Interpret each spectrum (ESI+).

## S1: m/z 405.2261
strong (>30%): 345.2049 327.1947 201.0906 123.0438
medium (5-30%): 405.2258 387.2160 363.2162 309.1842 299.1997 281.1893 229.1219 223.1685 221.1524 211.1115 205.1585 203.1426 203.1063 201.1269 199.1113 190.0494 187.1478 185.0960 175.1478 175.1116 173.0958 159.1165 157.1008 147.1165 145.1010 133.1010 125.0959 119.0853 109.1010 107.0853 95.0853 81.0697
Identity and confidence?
The ion is C23H33O6+. Estimated probability 1.00. Elutes at 350 s.
Peak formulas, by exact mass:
- 81.0697 C6H9+
- 95.0853 C7H11+
- 107.0853 C8H11+
- 109.1010 C8H13+
- 119.0853 C9H11+
- 123.0438 C7H7O2+
- 125.0959 C8H13O+
- 145.1010 C11H13+
- 147.1165 C11H15+
- 157.1008 C12H13+
- 159.1165 C12H15+
- 173.0958 C12H13O+
- 175.1116 C12H15O+
- 175.1478 C13H19+
- 185.0960 C13H13O+
- 187.1478 C14H19+
- 199.1113 C14H15O+
- 201.0906 C13H13O2+
- 201.1269 C14H17O+
- 203.1063 C13H15O2+
- 203.1426 C14H19O+
- 205.1585 C14H21O+
- 211.1115 C15H15O+
- 221.1524 C14H21O2+
- 223.1685 C14H23O2+
- 229.1219 C15H17O2+
- 281.1893 C20H25O+
- 299.1997 C20H27O2+
- 309.1842 C21H25O2+
- 327.1947 C21H27O3+
- 345.2049 C21H29O4+
- 363.2162 C21H31O5+
- 387.2160 C23H31O5+
- 405.2258 C23H33O6+ precursor

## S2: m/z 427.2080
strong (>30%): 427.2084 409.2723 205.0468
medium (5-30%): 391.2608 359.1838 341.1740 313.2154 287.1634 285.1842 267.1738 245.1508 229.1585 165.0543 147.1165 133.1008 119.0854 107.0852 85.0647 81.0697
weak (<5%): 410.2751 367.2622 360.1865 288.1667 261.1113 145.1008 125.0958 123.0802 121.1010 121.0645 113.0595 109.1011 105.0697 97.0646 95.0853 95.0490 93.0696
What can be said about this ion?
Ion C23H32NaO6+, likely [M+Na]+ of C23H32O6; structure open. Estimated probability 0.92. Elutes at 351 s.
Peak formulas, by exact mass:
- 81.0697 C6H9+
- 85.0647 C5H9O+
- 93.0696 C7H9+
- 95.0490 C6H7O+
- 95.0853 C7H11+
- 97.0646 C6H9O+
- 105.0697 C8H9+
- 107.0852 C8H11+
- 109.1011 C8H13+
- 113.0595 C6H9O2+
- 119.0854 C9H11+
- 121.0645 C8H9O+
- 121.1010 C9H13+
- 123.0802 C8H11O+
- 125.0958 C8H13O+
- 145.1008 C11H13+
- 147.1165 C11H15+
- 165.0543 C9H9O3+
- 205.0468 C9H10NaO4+
- 229.1585 C16H21O+
- 245.1508 C14H22NaO2+
- 261.1113 C15H17O4+
- 267.1738 C19H23O+
- 285.1842 C19H25O2+
- 287.1634 C18H23O3+
- 313.2154 C21H29O2+
- 341.1740 C21H25O4+
- 359.1838 C21H27O5+
- 427.2084 C23H32NaO6+ precursor

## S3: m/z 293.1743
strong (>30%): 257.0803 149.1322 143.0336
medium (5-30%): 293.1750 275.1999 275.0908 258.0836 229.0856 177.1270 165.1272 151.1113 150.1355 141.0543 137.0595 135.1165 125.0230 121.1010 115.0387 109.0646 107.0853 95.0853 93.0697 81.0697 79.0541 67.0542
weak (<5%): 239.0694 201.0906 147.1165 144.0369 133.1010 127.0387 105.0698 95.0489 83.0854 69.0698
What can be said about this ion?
The ion is C17H25O4+. Estimated probability 0.98. Elutes at 351 s.
Peak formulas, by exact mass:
- 67.0542 C5H7+
- 79.0541 C6H7+
- 81.0697 C6H9+
- 93.0697 C7H9+
- 95.0853 C7H11+
- 107.0853 C8H11+
- 109.0646 C7H9O+
- 115.0387 C5H7O3+
- 121.1010 C9H13+
- 125.0230 C6H5O3+
- 127.0387 C6H7O3+
- 135.1165 C10H15+
- 137.0595 C8H9O2+
- 141.0543 C7H9O3+
- 143.0336 C6H7O4+
- 149.1322 C11H17+
- 151.1113 C10H15O+
- 165.1272 C11H17O+
- 177.1270 C12H17O+
- 293.1750 C17H25O4+ precursor

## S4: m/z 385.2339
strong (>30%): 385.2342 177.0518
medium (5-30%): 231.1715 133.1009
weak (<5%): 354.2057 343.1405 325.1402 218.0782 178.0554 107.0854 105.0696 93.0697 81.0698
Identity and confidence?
Ion C22H34NaO4+, likely [M+Na]+ of C22H34O4; structure open. Estimated probability 0.95. Elutes at 352 s.
Peak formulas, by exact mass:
- 107.0854 C8H11+
- 177.0518 C8H10NaO3+
- 231.1715 C14H24NaO+
- 385.2342 C22H34NaO4+ precursor

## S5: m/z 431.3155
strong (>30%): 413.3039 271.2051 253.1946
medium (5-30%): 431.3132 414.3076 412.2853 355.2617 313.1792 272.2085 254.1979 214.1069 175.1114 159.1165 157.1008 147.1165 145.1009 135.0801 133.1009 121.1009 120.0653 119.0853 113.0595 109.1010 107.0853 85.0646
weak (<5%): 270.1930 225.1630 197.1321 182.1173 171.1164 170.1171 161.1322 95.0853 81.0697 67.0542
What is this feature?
Ion C27H43O4+, likely [M+H]+ of C27H42O4; structure open. Estimated probability 0.98. Elutes at 352 s.
Peak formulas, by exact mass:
- 85.0646 C5H9O+
- 107.0853 C8H11+
- 109.1010 C8H13+
- 113.0595 C6H9O2+
- 119.0853 C9H11+
- 121.1009 C9H13+
- 135.0801 C9H11O+
- 145.1009 C11H13+
- 147.1165 C11H15+
- 157.1008 C12H13+
- 159.1165 C12H15+
- 171.1164 C13H15+
- 175.1114 C12H15O+
- 197.1321 C15H17+
- 253.1946 C19H25+
- 271.2051 C19H27O+
- 355.2617 C24H35O2+
- 413.3039 C27H41O3+
- 431.3132 C27H43O4+ precursor

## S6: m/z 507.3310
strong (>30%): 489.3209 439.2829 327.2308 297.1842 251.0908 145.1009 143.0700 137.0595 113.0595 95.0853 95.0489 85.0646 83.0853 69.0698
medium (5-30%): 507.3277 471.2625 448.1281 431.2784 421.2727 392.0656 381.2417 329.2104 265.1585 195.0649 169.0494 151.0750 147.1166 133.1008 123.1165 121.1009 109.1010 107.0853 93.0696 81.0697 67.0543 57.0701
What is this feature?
The ion is C29H47O7+. Estimated probability 0.94. Elutes at 353 s.
Peak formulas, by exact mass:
- 57.0701 C4H9+
- 67.0543 C5H7+
- 69.0698 C5H9+
- 81.0697 C6H9+
- 83.0853 C6H11+
- 85.0646 C5H9O+
- 93.0696 C7H9+
- 95.0489 C6H7O+
- 95.0853 C7H11+
- 107.0853 C8H11+
- 109.1010 C8H13+
- 113.0595 C6H9O2+
- 121.1009 C9H13+
- 123.1165 C9H15+
- 137.0595 C8H9O2+
- 143.0700 C7H11O3+
- 145.1009 C11H13+
- 147.1166 C11H15+
- 151.0750 C9H11O2+
- 169.0494 C8H9O4+
- 195.0649 C10H11O4+
- 251.0908 C13H15O5+
- 265.1585 C19H21O+
- 327.2308 C22H31O2+
- 329.2104 C21H29O3+
- 421.2727 C28H37O3+
- 431.2784 C26H39O5+
- 439.2829 C28H39O4+
- 489.3209 C29H45O6+
- 507.3277 C29H47O7+ precursor

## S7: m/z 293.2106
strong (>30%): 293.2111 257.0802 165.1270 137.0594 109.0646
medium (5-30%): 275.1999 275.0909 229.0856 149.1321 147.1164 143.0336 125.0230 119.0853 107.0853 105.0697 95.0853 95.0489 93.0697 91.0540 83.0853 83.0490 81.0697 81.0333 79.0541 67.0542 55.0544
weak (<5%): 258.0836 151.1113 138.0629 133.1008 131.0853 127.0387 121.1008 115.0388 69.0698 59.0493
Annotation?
Ion formula probably C18H29O3+. Estimated probability 0.85. Elutes at 354 s.
Peak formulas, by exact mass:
- 55.0544 C4H7+
- 67.0542 C5H7+
- 79.0541 C6H7+
- 81.0333 C5H5O+
- 81.0697 C6H9+
- 83.0490 C5H7O+
- 83.0853 C6H11+
- 91.0540 C7H7+
- 93.0697 C7H9+
- 95.0489 C6H7O+
- 95.0853 C7H11+
- 105.0697 C8H9+
- 107.0853 C8H11+
- 109.0646 C7H9O+
- 119.0853 C9H11+
- 121.1008 C9H13+
- 125.0230 C6H5O3+
- 137.0594 C8H9O2+
- 147.1164 C11H15+
- 149.1321 C11H17+
- 165.1270 C11H17O+
- 275.1999 C18H27O2+
- 293.2111 C18H29O3+ precursor

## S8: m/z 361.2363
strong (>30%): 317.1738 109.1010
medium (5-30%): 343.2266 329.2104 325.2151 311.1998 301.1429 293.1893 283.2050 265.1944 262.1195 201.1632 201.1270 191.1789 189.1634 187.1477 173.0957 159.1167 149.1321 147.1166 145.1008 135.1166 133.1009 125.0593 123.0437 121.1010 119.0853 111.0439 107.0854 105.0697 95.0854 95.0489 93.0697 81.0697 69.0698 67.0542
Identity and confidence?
The ion is C22H33O4+. Likely class: Prenol lipids. Estimated probability 1.00. Elutes at 355 s.
Peak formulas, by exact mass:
- 67.0542 C5H7+
- 69.0698 C5H9+
- 81.0697 C6H9+
- 93.0697 C7H9+
- 95.0489 C6H7O+
- 95.0854 C7H11+
- 105.0697 C8H9+
- 107.0854 C8H11+
- 109.1010 C8H13+
- 111.0439 C6H7O2+
- 119.0853 C9H11+
- 121.1010 C9H13+
- 123.0437 C7H7O2+
- 125.0593 C7H9O2+
- 135.1166 C10H15+
- 145.1008 C11H13+
- 147.1166 C11H15+
- 149.1321 C11H17+
- 159.1167 C12H15+
- 173.0957 C12H13O+
- 187.1477 C14H19+
- 189.1634 C14H21+
- 191.1789 C14H23+
- 201.1270 C14H17O+
- 201.1632 C15H21+
- 262.1195 C15H18O4+•
- 265.1944 C20H25+
- 283.2050 C20H27O+
- 293.1893 C21H25O+
- 311.1998 C21H27O2+
- 317.1738 C19H25O4+
- 325.2151 C22H29O2+
- 329.2104 C21H29O3+
- 343.2266 C22H31O3+

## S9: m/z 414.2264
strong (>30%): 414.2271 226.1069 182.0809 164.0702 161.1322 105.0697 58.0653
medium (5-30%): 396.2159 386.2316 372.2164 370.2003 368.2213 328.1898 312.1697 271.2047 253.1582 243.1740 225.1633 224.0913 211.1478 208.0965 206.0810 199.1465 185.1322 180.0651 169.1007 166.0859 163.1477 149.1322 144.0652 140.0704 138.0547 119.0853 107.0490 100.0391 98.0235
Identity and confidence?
The ion is C24H32NO5+. Estimated probability 0.98. Elutes at 356 s.
Peak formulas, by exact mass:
- 58.0653 C3H8N+
- 98.0235 C4H4NO2+
- 100.0391 C4H6NO2+
- 105.0697 C8H9+
- 107.0490 C7H7O+
- 119.0853 C9H11+
- 138.0547 C7H8NO2+
- 140.0704 C7H10NO2+
- 144.0652 C6H10NO3+
- 149.1322 C11H17+
- 161.1322 C12H17+
- 163.1477 C12H19+
- 164.0702 C9H10NO2+
- 166.0859 C9H12NO2+
- 169.1007 C13H13+
- 180.0651 C9H10NO3+
- 182.0809 C9H12NO3+
- 185.1322 C14H17+
- 206.0810 C11H12NO3+
- 208.0965 C11H14NO3+
- 211.1478 C16H19+
- 224.0913 C11H14NO4+
- 225.1633 C17H21+
- 226.1069 C11H16NO4+
- 243.1740 C17H23O+
- 253.1582 C18H21O+
- 271.2047 C19H27O+
- 328.1898 C20H26NO3+
- 368.2213 C23H30NO3+
- 370.2003 C22H28NO4+
- 372.2164 C22H30NO4+
- 386.2316 C23H32NO4+
- 396.2159 C24H30NO4+
- 414.2271 C24H32NO5+ precursor

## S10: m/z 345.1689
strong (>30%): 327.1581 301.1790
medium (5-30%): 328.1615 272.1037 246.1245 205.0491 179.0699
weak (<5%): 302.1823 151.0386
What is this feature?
The ion is C20H25O5+. Estimated probability 1.00. Elutes at 356 s.
Peak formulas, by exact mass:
- 179.0699 C10H11O3+
- 205.0491 C11H9O4+
- 272.1037 C16H16O4+•
- 301.1790 C19H25O3+
- 327.1581 C20H23O4+

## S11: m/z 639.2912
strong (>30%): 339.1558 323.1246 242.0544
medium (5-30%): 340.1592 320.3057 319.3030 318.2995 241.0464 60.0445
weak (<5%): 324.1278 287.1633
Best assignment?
Unassigned. Elutes at 357 s.

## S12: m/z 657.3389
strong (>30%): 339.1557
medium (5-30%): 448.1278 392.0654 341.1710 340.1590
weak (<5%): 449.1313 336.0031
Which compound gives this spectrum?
Unknown. Elutes at 358 s.

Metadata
Sample origin: Alternaria
MS platform: Q Exactive
Study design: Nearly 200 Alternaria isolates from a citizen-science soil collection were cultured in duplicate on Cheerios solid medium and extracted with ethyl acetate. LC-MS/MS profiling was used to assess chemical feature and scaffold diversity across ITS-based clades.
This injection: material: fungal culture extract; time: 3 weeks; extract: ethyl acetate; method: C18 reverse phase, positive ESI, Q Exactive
Project: Chemical and Genetic Fungal Diversity
Repository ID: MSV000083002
